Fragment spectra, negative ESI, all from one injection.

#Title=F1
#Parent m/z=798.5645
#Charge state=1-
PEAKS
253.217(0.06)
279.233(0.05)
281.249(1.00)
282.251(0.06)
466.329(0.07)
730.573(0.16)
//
The ion is C42H82NNaO9P-. Likely class: Glycerophospholipids. Another ion of the same compound would help confirm this. Eluted at 750 s. Energy setting: 30.
Fragment ions: 253.217 = C16H29O2- | 281.249 = C18H33O2- | 466.329 = C23H49NO6P-

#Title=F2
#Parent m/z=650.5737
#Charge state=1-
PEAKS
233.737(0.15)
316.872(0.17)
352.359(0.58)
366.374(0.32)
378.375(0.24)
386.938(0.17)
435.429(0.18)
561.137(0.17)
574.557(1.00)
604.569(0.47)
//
The ion is C40H76NO5-. Eluted at 763 s. Energy setting: 30.
Fragment ions: 352.359 = C23H46NO- | 366.374 = C24H48NO- | 378.375 = C25H48NO- | 574.557 = C38H72NO2- | 604.569 = C39H74NO3-

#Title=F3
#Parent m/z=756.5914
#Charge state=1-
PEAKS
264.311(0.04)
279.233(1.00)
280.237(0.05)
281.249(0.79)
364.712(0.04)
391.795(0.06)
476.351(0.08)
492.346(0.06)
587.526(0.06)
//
Likely formula C43H84NO7P ([M-H]-, ion C43H83NO7P-). Likely class: Glycerophospholipids. Eluted at 803 s. Energy setting: 30.
Fragment ions: 279.233 = C18H31O2- | 281.249 = C18H33O2- | 476.351 = C25H51NO5P- | 492.346 = C25H51NO6P-

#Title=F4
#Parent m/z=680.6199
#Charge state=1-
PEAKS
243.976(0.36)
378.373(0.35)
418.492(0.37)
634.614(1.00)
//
The ion is C42H82NO5-. Eluted at 805 s. Energy setting: 30.
Fragment ions: 378.373 = C25H48NO- | 634.614 = C41H80NO3-

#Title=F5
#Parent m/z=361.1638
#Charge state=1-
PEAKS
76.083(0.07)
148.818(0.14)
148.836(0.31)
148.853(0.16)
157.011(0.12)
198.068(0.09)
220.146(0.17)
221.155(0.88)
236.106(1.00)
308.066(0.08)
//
Likely formula C17H26O4 ([M-H+HCOONa]-, ion C18H26NaO6-). Another ion of the same compound would help confirm this. Eluted at 934 s. Energy setting: 30.
Fragment ions: 157.011 = C4H6NaO5- | 220.146 = C14H20O2-• | 221.155 = C14H21O2- | 236.106 = C13H16O4-•

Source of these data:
Species: Helicoverpa armigera
Mass spectrometer: Thermo Fusion Tribrid Orbitrap
Time: late response (48 h)
Medium: artificial diet
Treatment: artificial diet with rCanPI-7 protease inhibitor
Material: whole larvae
Method: negative mode
This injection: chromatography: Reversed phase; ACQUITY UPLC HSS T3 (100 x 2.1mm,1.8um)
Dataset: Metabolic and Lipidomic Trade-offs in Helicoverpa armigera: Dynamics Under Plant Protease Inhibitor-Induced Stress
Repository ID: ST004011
